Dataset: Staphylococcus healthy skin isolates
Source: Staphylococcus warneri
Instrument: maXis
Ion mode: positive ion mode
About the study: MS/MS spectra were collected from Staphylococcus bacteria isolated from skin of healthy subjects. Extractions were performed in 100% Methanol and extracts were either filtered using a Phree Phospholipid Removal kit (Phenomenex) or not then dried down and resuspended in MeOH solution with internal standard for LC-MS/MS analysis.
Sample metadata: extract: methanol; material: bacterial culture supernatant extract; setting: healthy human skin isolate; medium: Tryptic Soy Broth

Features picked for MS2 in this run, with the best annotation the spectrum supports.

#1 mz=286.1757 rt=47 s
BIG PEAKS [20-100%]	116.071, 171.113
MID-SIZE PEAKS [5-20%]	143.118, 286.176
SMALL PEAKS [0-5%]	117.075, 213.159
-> Likely formula C13H23N3O4 ([M+H]+, ion C13H24N3O4+).
Chance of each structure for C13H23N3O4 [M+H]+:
  Gly-Leu-Pro, CC(C)CC(NC(=O)CN)C(=O)N1CCCC1C(=O)O, p=0.14
  Ala-Val-Pro, CC(N)C(=O)NC(C(=O)N1CCCC1C(=O)O)C(C)C, p=0.09
  Gly-Ile-Pro, CCC(C)C(NC(=O)CN)C(=O)N1CCCC1C(=O)O, p=0.06
  CC(C)CC(N)C(=O)NCC(=O)N1CCCC1C(=O)O, p=0.06
  Val-Ala-Pro, CC(NC(=O)C(N)C(C)C)C(=O)N1CCCC1C(=O)O, p=0.03
  something else, p=0.62
Assigned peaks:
  286.176 precursor
  213.159 C11H21N2O2+ (loss of C2H3NO2)
  171.113 C8H15N2O2+
  143.118 C7H15N2O+
  116.071 C5H10NO2+

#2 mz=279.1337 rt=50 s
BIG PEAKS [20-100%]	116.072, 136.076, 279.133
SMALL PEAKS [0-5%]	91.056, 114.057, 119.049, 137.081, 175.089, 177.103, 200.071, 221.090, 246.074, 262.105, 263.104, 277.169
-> Level 3: C14H18N2O4 | [M+H]+ | tyrosyl-proline or isomer | NC(Cc1ccc(O)cc1)C(=O)N1CCCC1C(=O)O.
Assigned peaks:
  279.133 precursor
  262.105 C14H16NO4+ (loss of NH3)
  136.076 C8H10NO+
  119.049 C8H7O+
  116.072 C5H10NO2+
  114.057 C5H8NO2+

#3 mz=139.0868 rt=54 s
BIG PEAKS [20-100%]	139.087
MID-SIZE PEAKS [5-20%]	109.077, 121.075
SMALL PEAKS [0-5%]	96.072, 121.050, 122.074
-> Likely formula C7H10N2O ([M+H]+, ion C7H11N2O+).
Chance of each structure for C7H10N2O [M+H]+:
  2-(3-methylpyrazin-2-yl)ethanol, Cc1nccnc1CCO, p=0.26
  2-(6-methylpyrazin-2-yl)ethanol, Cc1cncc(CCO)n1, p=0.21
  2-(5-methylpyrazin-2-yl)ethanol, Cc1cnc(CCO)cn1, p=0.05
  3-(2-methyl-1H-imidazol-5-yl)prop-2-en-1-ol, Cc1ncc(C=CCO)[nH]1, p=0.03
  something else, p=0.45
Assigned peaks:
  139.087 precursor
  121.075 C7H9N2+ (loss of H2O)
  109.077 C6H9N2+ (loss of CH2O)

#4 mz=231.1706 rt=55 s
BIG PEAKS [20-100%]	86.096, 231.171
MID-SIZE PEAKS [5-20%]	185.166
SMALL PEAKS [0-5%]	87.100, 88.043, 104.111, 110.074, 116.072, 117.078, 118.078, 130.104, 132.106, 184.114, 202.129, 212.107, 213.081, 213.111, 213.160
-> Likely formula C11H22N2O3 ([M+H]+, ion C11H23N2O3+). Class: Carboxylic acids and derivatives.
Chance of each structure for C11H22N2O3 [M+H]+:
  CCCCNCC(=O)NC(C(=O)O)C(C)C, p=0.30
  Leucylvaline, CC(C)CC(N)C(=O)NC(C(=O)O)C(C)C, p=0.12
  H-Ile-Val-OH, CCC(C)C(N)C(=O)NC(C(=O)O)C(C)C, p=0.07
  Valylleucine, CC(C)CC(NC(=O)C(N)C(C)C)C(=O)O, p=0.04
  something else, p=0.47
Assigned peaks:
  231.171 precursor
  213.160 C11H21N2O2+ (loss of H2O)
  185.166 C10H21N2O+ (loss of CH2O2)
  116.072 C5H10NO2+
  86.096 C5H12N+

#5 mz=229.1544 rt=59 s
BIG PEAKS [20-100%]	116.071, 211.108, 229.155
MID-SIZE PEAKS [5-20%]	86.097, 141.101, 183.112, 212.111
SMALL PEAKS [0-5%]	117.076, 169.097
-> Composition C11H21N2O3+; not identified further. Possibly formed in the source.
Assigned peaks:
  229.155 precursor
  183.112 C9H15N2O2+ (loss of C2H6O)
  169.097 C8H13N2O2+ (loss of C3H8O)
  141.101 C7H13N2O+ (loss of C4H8O2)
  116.071 C5H10NO2+
  86.097 C5H12N+

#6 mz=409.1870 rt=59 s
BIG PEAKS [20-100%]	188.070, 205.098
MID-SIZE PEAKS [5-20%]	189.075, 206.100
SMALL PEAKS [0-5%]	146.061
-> Composition C22H25N4O4+; not identified further.
Assigned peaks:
  205.098 C11H13N2O2+
  188.070 C11H10NO2+
  146.061 C9H8NO+

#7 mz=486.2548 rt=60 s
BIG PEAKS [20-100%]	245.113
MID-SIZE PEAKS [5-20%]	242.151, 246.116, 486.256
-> Composition C21H36N5O8+; not identified further.
Assigned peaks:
  486.256 precursor
  245.113 C10H17N2O5+

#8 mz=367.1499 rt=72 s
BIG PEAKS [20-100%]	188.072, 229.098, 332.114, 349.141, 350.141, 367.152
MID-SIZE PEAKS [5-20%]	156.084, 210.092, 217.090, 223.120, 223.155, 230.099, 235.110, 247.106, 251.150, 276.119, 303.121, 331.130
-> Likely formula C17H22N2O7 ([M+H]+, ion C17H23N2O7+).
Assigned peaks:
  367.152 precursor
  349.141 C17H21N2O6+ (loss of H2O)
  332.114 C17H18NO6+ (loss of H2O + NH3)
  331.130 C17H19N2O5+ (loss of 2 H2O)
  247.106 C13H15N2O3+
  235.110 C12H15N2O3+
  229.098 C13H13N2O2+
  210.092 C14H12NO+
  188.072 C11H10NO2+

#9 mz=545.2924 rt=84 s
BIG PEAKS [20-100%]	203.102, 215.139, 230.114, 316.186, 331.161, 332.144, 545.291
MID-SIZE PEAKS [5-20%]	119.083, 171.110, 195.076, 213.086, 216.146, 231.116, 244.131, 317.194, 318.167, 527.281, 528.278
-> Likely formula C23H40N6O9 ([M+H]+, ion C23H41N6O9+).
Chance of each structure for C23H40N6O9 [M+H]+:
  CC(C)C(NC(=O)C1CCCN1C(=O)C(NC(=O)C(CCC(N)=O)NC(=O)C(N)C(C)O)C(C)O)C(=O)O (in silico), p=0.11
  CCC(C)C(N)C(=O)NC(C(=O)NC(C(=O)NC(CC(N)=O)C(=O)N1CCCC1C(=O)O)C(C)O)C(C)O, p=0.09
  something else, p=0.80
Assigned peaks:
  545.291 precursor
  527.281 C23H39N6O8+ (loss of H2O)
  331.161 C13H23N4O6+
  230.114 C9H16N3O4+
  216.146 C8H18N5O2+
  215.139 C10H19N2O3+
  195.076 C9H11N2O3+
  119.083 C4H11N2O2+

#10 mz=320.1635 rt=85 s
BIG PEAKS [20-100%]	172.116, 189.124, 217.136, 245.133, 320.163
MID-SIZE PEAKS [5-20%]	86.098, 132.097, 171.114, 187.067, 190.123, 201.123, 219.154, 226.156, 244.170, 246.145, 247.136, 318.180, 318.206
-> Likely formula C13H25N3O4S ([M+H]+, ion C13H26N3O4S+).
Chance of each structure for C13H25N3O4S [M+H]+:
  Met-Leu-Gly, CSCCC(N)C(=O)NC(CC(C)C)C(=O)NCC(=O)O, p=0.12
  Met-Ile-Gly, CCC(C)C(NC(=O)C(N)CCSC)C(=O)NCC(=O)O, p=0.11
  something else, p=0.77
Assigned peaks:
  320.163 precursor
  247.136 C12H23O3S+ (loss of CH3N3O)
  246.145 C10H20N3O4+ (loss of C3H6S)
  245.133 C11H21N2O2S+ (loss of C2H5NO2)
  226.156 C11H20N3O2+ (loss of C2H6O2S)
  219.154 C10H23N2OS+
  217.136 C10H21N2OS+
  201.123 C9H17N2O3+
  190.123 C12H16NO+
  189.124 C8H17N2O3+
  172.116 C9H18NS+
  171.114 C8H15N2O2+
  86.098 C5H12N+

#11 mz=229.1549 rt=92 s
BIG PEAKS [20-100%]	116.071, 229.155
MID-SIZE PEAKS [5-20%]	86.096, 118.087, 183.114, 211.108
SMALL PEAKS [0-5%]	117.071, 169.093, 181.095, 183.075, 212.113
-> Likely formula C11H20N2O3 ([M+H]+, ion C11H21N2O3+).
Assigned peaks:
  229.155 precursor
  183.114 C9H15N2O2+ (loss of C2H6O)
  181.095 C9H13N2O2+ (loss of C2H8O)
  118.087 C5H12NO2+
  116.071 C5H10NO2+
  86.096 C5H12N+

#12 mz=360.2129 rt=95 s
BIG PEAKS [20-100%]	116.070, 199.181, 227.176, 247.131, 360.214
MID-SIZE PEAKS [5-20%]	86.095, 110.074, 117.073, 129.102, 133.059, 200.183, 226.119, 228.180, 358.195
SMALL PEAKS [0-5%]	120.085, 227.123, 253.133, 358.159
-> Likely formula C16H29N3O6 ([M+H]+, ion C16H30N3O6+).
Chance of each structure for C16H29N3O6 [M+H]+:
  Leu-Leu-Asp, CC(C)CC(N)C(=O)NC(CC(C)C)C(=O)NC(CC(=O)O)C(=O)O, p=0.11
  Ile-Ile-Asp, CCC(C)C(N)C(=O)NC(C(=O)NC(CC(=O)O)C(=O)O)C(C)CC, p=0.10
  Leu-Ile-Asp, CCC(C)C(NC(=O)C(N)CC(C)C)C(=O)NC(CC(=O)O)C(=O)O, p=0.10
  Ile-Leu-Asp, CCC(C)C(N)C(=O)NC(CC(C)C)C(=O)NC(CC(=O)O)C(=O)O, p=0.10
  something else, p=0.59
Assigned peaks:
  360.214 precursor
  227.176 C12H23N2O2+
  227.123 C7H19N2O6+
  226.119 C10H16N3O3+
  199.181 C11H23N2O+
  129.102 C6H13N2O+
  116.070 C5H10NO2+
  86.095 C5H12N+

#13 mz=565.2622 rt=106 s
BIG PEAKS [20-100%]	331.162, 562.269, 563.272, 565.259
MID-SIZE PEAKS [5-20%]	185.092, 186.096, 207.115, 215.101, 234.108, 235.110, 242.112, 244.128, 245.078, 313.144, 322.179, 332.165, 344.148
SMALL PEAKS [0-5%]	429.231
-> Likely formula C25H36N6O9 ([M+H]+, ion C25H37N6O9+).
Assigned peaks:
  565.259 precursor
  244.128 C10H18N3O4+
  234.108 C8H16N3O5+
  185.092 C8H13N2O3+

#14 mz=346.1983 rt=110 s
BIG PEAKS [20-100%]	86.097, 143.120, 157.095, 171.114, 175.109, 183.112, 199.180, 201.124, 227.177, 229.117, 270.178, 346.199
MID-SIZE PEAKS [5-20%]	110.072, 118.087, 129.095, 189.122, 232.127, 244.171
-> Likely formula C15H27N3O6 ([M+H]+, ion C15H28N3O6+).
Chance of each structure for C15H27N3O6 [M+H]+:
  Glu-Val-Val, CC(C)C(NC(=O)C(NC(=O)C(N)CCC(=O)O)C(C)C)C(=O)O, p=0.05
  Asp-Ile-Val, CCC(C)C(NC(=O)C(N)CC(=O)O)C(=O)NC(C(=O)O)C(C)C, p=0.05
  Val-Glu-Val, CC(C)C(N)C(=O)NC(CCC(=O)O)C(=O)NC(C(=O)O)C(C)C, p=0.04
  something else, p=0.86
Assigned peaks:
  346.199 precursor
  270.178 C13H24N3O3+ (loss of C2H4O3)
  232.127 C9H18N3O4+
  229.117 C10H17N2O4+
  227.177 C12H23N2O2+
  201.124 C9H17N2O3+
  199.180 C11H23N2O+
  189.122 C8H17N2O3+
  183.112 C9H15N2O2+
  171.114 C8H15N2O2+
  157.095 C7H13N2O2+
  118.087 C5H12NO2+
  110.072 C5H8N3+
  86.097 C5H12N+

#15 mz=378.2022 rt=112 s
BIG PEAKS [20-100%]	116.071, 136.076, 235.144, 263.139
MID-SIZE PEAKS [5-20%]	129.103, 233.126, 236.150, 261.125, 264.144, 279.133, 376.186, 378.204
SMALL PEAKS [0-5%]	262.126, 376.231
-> Likely formula C19H27N3O5 ([M+H]+, ion C19H28N3O5+).
Chance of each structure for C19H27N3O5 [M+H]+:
  Val-Tyr-Pro, CC(C)C(N)C(=O)NC(Cc1ccc(O)cc1)C(=O)N1CCCC1C(=O)O, p=0.13
  Tyr-Val-Pro, CC(C)C(NC(=O)C(N)Cc1ccc(O)cc1)C(=O)N1CCCC1C(=O)O, p=0.04
  something else, p=0.83
Assigned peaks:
  378.204 precursor
  279.133 C14H19N2O4+ (loss of C5H9NO)
  263.139 C14H19N2O3+
  261.125 C14H17N2O3+
  235.144 C13H19N2O2+
  136.076 C8H10NO+
  129.103 C6H13N2O+
  116.071 C5H10NO2+

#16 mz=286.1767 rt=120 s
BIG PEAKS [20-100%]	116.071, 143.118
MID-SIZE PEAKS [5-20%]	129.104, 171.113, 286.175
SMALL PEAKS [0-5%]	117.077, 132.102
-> Likely formula C13H23N3O4 ([M+H]+, ion C13H24N3O4+).
Chance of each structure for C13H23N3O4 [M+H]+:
  Ala-Val-Pro, CC(N)C(=O)NC(C(=O)N1CCCC1C(=O)O)C(C)C, p=0.05
  CC(C)CC(N)C(=O)NCC(=O)N1CCCC1C(=O)O, p=0.05
  Gly-Leu-Pro, CC(C)CC(NC(=O)CN)C(=O)N1CCCC1C(=O)O, p=0.04
  something else, p=0.86
Assigned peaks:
  286.175 precursor
  171.113 C8H15N2O2+
  143.118 C7H15N2O+
  132.102 C6H14NO2+
  129.104 C6H13N2O+
  116.071 C5H10NO2+

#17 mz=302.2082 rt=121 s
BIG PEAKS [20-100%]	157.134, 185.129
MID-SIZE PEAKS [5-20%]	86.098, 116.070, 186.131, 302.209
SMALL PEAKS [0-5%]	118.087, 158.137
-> Likely formula C14H27N3O4 ([M+H]+, ion C14H28N3O4+).
Chance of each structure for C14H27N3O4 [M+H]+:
  Ala-Ile-Val, CCC(C)C(NC(=O)C(C)N)C(=O)NC(C(=O)O)C(C)C, p=0.07
  Ala-Leu-Val, CC(C)CC(NC(=O)C(C)N)C(=O)NC(C(=O)O)C(C)C, p=0.05
  something else, p=0.88
Assigned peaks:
  302.209 precursor
  185.129 C9H17N2O2+
  157.134 C8H17N2O+
  118.087 C5H12NO2+
  116.070 C5H10NO2+
  86.098 C5H12N+

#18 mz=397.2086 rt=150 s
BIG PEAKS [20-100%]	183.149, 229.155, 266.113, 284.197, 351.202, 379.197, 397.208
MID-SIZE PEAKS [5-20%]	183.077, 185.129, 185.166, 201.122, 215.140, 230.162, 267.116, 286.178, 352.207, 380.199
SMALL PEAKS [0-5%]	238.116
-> Likely formula C18H28N4O6 ([M+H]+, ion C18H29N4O6+).
Chance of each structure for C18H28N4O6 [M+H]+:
  CCC(C)C(NC(=O)C1CCCN1C(=O)CNC(=O)C1CCC(=O)N1)C(=O)O (in silico), p=0.18
  CC(C)CC(NC(=O)C1CCCN1C(=O)CNC(=O)C1CCC(=O)N1)C(=O)O (in silico), p=0.05
  something else, p=0.77
Assigned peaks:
  397.208 precursor
  379.197 C18H27N4O5+ (loss of H2O)
  351.202 C17H27N4O4+ (loss of CH2O2)
  286.178 C13H24N3O4+
  284.197 C14H26N3O3+
  266.113 C12H16N3O4+
  238.116 C11H16N3O3+
  229.155 C11H21N2O3+
  215.140 C10H19N2O3+
  201.122 C9H17N2O3+
  185.166 C10H21N2O+
  185.129 C9H17N2O2+
  183.149 C10H19N2O+
  183.077 C8H11N2O3+

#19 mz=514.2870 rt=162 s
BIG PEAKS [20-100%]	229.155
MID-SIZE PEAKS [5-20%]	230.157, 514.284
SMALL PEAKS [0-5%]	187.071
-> Likely formula C23H39N5O8 ([M+H]+, ion C23H40N5O8+).
Assigned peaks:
  514.284 precursor
  229.155 C11H21N2O3+
  187.071 C7H11N2O4+

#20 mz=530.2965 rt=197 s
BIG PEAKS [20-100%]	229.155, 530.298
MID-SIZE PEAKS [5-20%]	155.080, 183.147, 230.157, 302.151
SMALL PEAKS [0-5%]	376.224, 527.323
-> Likely formula C27H39N5O6 ([M+H]+, ion C27H40N5O6+). Class: Polypeptides.
Chance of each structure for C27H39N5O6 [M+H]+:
  CCC(C)C(NC(=O)C1CCCN1C(=O)C(Cc1ccccc1)NC(=O)C1CCCN1C(=O)CN)C(=O)O, p=0.45
  CC(C)CC(NC(=O)C1CCCN1C(=O)C(Cc1ccccc1)NC(=O)C1CCCN1C(=O)CN)C(=O)O, p=0.14
  something else, p=0.41
Assigned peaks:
  530.298 precursor
  302.151 C16H20N3O3+
  229.155 C11H21N2O3+
  155.080 C7H11N2O2+

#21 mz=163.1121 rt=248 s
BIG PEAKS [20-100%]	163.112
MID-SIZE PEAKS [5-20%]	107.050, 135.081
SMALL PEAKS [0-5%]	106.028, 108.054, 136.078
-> Composition C11H15O+; not identified further.
Assigned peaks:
  163.112 precursor
  135.081 C9H11O+ (loss of C2H4)
  107.050 C7H7O+ (loss of C4H8)

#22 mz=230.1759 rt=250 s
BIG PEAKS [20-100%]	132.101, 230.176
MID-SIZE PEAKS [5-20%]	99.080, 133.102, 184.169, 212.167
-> Likely formula C12H23NO3 ([M+H]+, ion C12H24NO3+).
Assigned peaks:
  230.176 precursor
  184.169 C11H22NO+ (loss of CH2O2)
  132.101 C6H14NO2+ (loss of C6H10O)
  99.080 C6H11O+

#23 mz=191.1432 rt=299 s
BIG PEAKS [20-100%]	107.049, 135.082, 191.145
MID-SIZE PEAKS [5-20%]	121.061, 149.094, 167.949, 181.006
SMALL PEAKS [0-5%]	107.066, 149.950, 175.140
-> Composition C13H19O+; not identified further.
Assigned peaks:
  149.094 C10H13O+ (loss of C3H6)
  135.082 C9H11O+ (loss of C4H8)
  107.049 C7H7O+ (loss of C6H12)

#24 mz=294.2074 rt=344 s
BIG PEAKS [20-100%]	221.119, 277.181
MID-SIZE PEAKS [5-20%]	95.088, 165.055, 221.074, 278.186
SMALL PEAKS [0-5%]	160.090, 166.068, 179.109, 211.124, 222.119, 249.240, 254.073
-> Composition C17H28NO3+; not identified further.
Assigned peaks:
  277.181 C17H25O3+ (loss of NH3)
  221.119 C13H17O3+ (loss of C4H11N)
  165.055 C9H9O3+

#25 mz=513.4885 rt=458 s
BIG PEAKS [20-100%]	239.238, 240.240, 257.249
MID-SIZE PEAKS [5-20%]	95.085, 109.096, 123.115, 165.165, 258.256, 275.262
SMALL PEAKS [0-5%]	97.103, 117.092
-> Composition C32H65O4+; not identified further.
Assigned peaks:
  257.249 C16H33O2+
  239.238 C16H31O+
  165.165 C12H21+
  123.115 C9H15+
  117.092 C6H13O2+
  95.085 C7H11+

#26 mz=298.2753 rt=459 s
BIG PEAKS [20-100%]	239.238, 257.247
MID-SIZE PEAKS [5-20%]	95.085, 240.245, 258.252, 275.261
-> Composition C18H36NO2+; not identified further.
Assigned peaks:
  257.247 C16H33O2+ (loss of C2H3N)
  239.238 C16H31O+ (loss of C2H5NO)
  95.085 C7H11+

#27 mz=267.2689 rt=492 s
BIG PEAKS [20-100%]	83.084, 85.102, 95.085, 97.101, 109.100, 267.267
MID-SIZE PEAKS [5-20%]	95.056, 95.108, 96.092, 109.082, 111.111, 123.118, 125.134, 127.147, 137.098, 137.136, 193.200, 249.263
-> Composition C18H35O+; not identified further.
Chance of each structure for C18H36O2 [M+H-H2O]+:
  stearic acid, CCCCCCCCCCCCCCCCCC(=O)O, p=0.10
  something else, p=0.90
Assigned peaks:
  267.267 precursor
  127.147 C9H19+
  125.134 C9H17+
  123.118 C9H15+
  109.100 C8H13+
  97.101 C7H13+
  95.085 C7H11+
  85.102 C6H13+
  83.084 C6H11+

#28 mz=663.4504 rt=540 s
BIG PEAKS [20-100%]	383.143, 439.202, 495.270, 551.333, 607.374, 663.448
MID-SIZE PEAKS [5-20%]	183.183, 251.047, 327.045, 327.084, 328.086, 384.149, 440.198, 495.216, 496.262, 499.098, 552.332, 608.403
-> Composition C42H64O4P+; not identified further.
Chance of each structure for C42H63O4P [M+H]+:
  Tris(2,4-di-tert-butylphenyl)phosphate, CC(C)(C)c1ccc(OP(=O)(Oc2ccc(C(C)(C)C)cc2C(C)(C)C)Oc2ccc(C(C)(C)C)cc2C(C)(C)C)c(C(C)(C)C)c1, p=0.20
  something else, p=0.80
Assigned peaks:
  663.448 precursor
  551.333 C34H48O4P+
  495.270 C30H40O4P+
  439.202 C26H32O4P+
  383.143 C22H24O4P+
